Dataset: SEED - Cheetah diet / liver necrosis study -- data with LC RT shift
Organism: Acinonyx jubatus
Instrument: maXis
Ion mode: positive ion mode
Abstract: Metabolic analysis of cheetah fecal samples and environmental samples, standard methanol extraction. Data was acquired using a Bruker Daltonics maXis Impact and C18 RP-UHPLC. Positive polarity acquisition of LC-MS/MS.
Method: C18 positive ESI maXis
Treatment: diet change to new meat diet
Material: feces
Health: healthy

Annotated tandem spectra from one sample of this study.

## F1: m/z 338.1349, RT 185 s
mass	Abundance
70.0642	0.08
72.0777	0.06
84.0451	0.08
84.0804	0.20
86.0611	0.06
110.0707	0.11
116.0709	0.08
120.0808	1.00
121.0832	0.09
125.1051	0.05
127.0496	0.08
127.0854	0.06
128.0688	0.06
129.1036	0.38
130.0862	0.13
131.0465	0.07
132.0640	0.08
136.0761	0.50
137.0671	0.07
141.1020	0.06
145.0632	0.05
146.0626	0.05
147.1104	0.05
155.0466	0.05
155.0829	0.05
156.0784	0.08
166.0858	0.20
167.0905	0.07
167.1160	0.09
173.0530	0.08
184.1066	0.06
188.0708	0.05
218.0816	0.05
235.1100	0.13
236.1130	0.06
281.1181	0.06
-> Likely formula C15H19N3O6 ([M+H]+, ion C15H20N3O6+). (p = 0.94).
Peak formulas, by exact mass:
- 218.0816 C12H12NO3+ (loss of C3H8N2O3)
- 188.0708 C11H10NO2+ (loss of C4H10N2O4)
- 166.0858 C9H12NO2+ (loss of C6H8N2O4)
- 141.1020 C7H13N2O+ (loss of C8H7NO5)
- 136.0761 C8H10NO+
- 130.0862 C6H12NO2+
- 127.0496 C5H7N2O2+
- 120.0808 C8H10N+
- 116.0709 C5H10NO2+
- 110.0707 C5H8N3+
- 84.0804 C5H10N+
- 84.0451 C4H6NO+
- 70.0642 C4H8N+

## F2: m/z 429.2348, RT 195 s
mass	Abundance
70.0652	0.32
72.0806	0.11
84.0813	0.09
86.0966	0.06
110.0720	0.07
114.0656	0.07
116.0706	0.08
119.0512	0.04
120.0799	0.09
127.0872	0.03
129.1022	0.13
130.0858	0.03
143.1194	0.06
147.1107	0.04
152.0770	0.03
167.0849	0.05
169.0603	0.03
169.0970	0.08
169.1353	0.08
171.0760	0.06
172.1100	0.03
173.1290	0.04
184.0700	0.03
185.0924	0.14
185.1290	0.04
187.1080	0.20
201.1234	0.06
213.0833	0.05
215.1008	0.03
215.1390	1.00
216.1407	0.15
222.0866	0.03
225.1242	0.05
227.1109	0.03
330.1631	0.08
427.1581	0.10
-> Likely formula C19H32N4O7 ([M+H]+, ion C19H33N4O7+). (p = 0.96).
Candidates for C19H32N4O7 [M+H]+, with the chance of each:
- CC(C)C(N)C(=O)NC(CC(=O)O)C(=O)N1CCCC1C(=O)NC(C(=O)O)C(C)C (in silico) (17%)
- CC(C)C(NC(=O)C1CCCN1C(=O)C(NC(=O)C(N)CC(=O)O)C(C)C)C(=O)O (in silico) (3%)
- something else (80%)
Peak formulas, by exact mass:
- 225.1242 C11H17N2O3+
- 215.1390 C10H19N2O3+
- 213.0833 C4H13N4O6+
- 201.1234 C9H17N2O3+
- 187.1080 C8H15N2O3+
- 185.1290 C9H17N2O2+
- 185.0924 C8H13N2O3+
- 171.0760 C7H11N2O3+
- 169.0970 C8H13N2O2+
- 167.0849 C13H11+
- 129.1022 C6H13N2O+
- 120.0799 C8H10N+
- 116.0706 C5H10NO2+
- 114.0656 C4H8N3O+
- 110.0720 C5H8N3+
- 86.0966 C5H12N+
- 84.0813 C5H10N+
- 72.0806 C4H10N+
- 70.0652 C4H8N+

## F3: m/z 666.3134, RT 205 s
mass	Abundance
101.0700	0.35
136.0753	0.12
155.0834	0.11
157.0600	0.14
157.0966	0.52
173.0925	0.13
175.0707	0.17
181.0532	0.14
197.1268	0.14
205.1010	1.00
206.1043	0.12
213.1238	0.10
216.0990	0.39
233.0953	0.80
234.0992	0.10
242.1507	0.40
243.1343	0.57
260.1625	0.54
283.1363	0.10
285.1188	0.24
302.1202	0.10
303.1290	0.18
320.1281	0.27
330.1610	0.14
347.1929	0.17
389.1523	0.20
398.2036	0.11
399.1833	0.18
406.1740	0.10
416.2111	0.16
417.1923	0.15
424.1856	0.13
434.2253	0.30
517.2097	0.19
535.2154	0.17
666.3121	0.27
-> Likely formula C26H47N7O11S ([M+H]+, ion C26H48N7O11S+). Likely class: Carboxylic acids and derivatives. (p = 0.95).
Peak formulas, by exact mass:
- 666.3121 precursor
- 434.2253 C17H32N5O8+
- 389.1523 C11H25N4O11+
- 347.1929 C14H27N4O6+
- 260.1625 C12H18N7+
- 242.1507 C11H20N3O3+
- 216.0990 C9H10N7+
- 213.1238 C10H17N2O3+
- 197.1268 C8H15N5O+•
- 175.0707 C6H11N2O4+
- 173.0925 C7H13N2O3+
- 157.0966 C7H13N2O2+
- 157.0600 C6H9N2O3+
- 136.0753 C8H10NO+
- 101.0700 C4H9N2O+

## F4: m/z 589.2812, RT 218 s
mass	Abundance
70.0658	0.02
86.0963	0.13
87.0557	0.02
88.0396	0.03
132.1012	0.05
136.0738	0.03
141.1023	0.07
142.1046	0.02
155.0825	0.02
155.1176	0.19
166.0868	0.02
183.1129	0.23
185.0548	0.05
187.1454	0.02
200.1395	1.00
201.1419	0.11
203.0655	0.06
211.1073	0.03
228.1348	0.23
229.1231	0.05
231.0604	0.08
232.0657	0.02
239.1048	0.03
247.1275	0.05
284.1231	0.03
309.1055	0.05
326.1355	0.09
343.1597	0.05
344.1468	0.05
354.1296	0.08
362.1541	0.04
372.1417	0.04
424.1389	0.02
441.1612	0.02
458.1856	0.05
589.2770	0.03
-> Likely formula C24H40N6O11 ([M+H]+, ion C24H41N6O11+). Likely class: Carboxylic acids and derivatives. (p = 0.99).
Candidates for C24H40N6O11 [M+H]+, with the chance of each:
- CCC(C)C(NC(=O)C(N)CC(N)=O)C(=O)NC(CC(=O)O)C(=O)NC(CC(=O)O)C(=O)NC(CC(C)C)C(=O)O (in silico) (6%)
- CC(C)CC(NC(=O)C(CC(=O)O)NC(=O)C(CC(=O)O)NC(=O)C(CC(C)C)NC(=O)C(N)CC(N)=O)C(=O)O (in silico) (4%)
- something else (90%)
Peak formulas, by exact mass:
- 589.2770 precursor
- 354.1296 C15H20N3O7+
- 343.1597 C13H27O10+
- 326.1355 C14H20N3O6+
- 231.0604 C8H11N2O6+
- 229.1231 C15H17O2+
- 228.1348 C10H18N3O3+
- 203.0655 C7H11N2O5+
- 200.1395 C9H18N3O2+
- 185.0548 C7H9N2O4+
- 183.1129 C9H15N2O2+
- 155.1176 C8H15N2O+
- 141.1023 C7H13N2O+
- 132.1012 C6H14NO2+
- 86.0963 C5H12N+

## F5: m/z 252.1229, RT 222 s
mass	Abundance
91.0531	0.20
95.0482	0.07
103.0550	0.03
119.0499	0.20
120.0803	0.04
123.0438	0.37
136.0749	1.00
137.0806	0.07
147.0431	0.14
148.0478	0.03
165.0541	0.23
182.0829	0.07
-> [M+H]+, C13H17NO4, CCCC(=O)NC(Cc1ccc(O)cc1)C(=O)O, Tyr-C4:0 [level 2].
Peak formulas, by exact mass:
- 165.0541 C9H9O3+ (piece *C(Cc1ccc(O)cc1)C(=O)O)
- 147.0431 C9H7O2+ (loss of C4H11NO2)
- 136.0749 C8H10NO+ tyrosine immonium
- 123.0438 C7H7O2+ (loss of C6H11NO2)
- 119.0499 C8H7O+ (loss of C5H11NO3)
- 103.0550 C8H7+ (loss of C5H11NO4)
- 95.0482 C6H7O+ (piece *c1ccc(O)cc1)

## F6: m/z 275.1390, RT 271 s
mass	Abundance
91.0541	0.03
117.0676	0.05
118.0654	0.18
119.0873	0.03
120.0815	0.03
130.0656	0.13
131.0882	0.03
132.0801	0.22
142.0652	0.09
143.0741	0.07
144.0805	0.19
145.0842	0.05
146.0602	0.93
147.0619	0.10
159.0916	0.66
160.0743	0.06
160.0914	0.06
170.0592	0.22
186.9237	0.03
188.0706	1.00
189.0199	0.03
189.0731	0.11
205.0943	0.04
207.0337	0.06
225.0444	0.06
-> Likely formula C15H18N2O3 ([M+H]+, ion C15H19N2O3+). Likely class: Carboxylic acids and derivatives. (p = 1.00).
Candidates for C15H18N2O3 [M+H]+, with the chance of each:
- C4:0 N-Acyl Tryptophan, CCCC(=O)NC(Cc1c[nH]c2ccccc12)C(=O)O (in silico) (7%)
- 3-(1H-indol-3-yl)-2-(2-methylpropanamido)propanoic acid, CC(C)C(=O)NC(Cc1c[nH]c2ccccc12)C(=O)O (5%)
- something else (88%)
Peak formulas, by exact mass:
- 188.0706 C11H10NO2+ (loss of C4H9NO)
- 170.0592 C11H8NO+ (loss of C4H11NO2)
- 159.0916 C10H11N2+ (loss of C5H8O3)
- 146.0602 C9H8NO+ (loss of C6H11NO2)
- 144.0805 C10H10N+ (loss of C5H9NO3)
- 142.0652 C10H8N+ (loss of C5H11NO3)
- 132.0801 C9H10N+ (loss of C6H9NO3)
- 130.0656 C9H8N+ (loss of C6H11NO3)
- 118.0654 C8H8N+ (loss of C7H11NO3)

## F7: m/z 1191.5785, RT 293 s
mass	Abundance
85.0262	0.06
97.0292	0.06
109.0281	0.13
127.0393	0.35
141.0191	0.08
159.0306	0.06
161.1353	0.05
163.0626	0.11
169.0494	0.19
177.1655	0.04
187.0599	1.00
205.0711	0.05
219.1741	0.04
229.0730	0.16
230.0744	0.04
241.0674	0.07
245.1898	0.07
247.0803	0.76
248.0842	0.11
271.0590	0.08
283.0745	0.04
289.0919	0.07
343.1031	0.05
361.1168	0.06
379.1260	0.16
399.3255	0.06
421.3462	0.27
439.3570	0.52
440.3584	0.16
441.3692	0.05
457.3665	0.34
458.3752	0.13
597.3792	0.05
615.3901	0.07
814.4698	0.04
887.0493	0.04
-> Likely formula C57H90O26 ([M+H]+, ion C57H91O26+). Likely class: Organooxygen compounds. (p = 0.91).
Peak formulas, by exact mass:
- 458.3752 C30H50O3+•
- 457.3665 C30H49O3+
- 439.3570 C30H47O2+
- 421.3462 C30H45O+
- 399.3255 C27H43O2+
- 343.1031 C15H19O9+
- 289.0919 C12H17O8+
- 271.0590 C15H11O5+
- 247.0803 C10H15O7+
- 245.1898 C17H25O+
- 205.0711 C8H13O6+
- 187.0599 C8H11O5+
- 169.0494 C8H9O4+
- 141.0191 C6H5O4+
- 127.0393 C6H7O3+
- 109.0281 C6H5O2+
- 97.0292 C5H5O2+

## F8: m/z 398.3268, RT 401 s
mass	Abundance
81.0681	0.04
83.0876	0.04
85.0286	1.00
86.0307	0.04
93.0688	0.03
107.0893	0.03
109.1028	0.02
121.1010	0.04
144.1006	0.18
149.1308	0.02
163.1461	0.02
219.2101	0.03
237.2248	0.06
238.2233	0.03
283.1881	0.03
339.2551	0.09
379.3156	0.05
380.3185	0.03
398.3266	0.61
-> acylcarnitine; CAR 16:1; C23H43NO4; [M+H]+.
Peak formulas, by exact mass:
- 398.3266 precursor
- 121.1010 C9H13+
- 85.0286 C4H5O2+
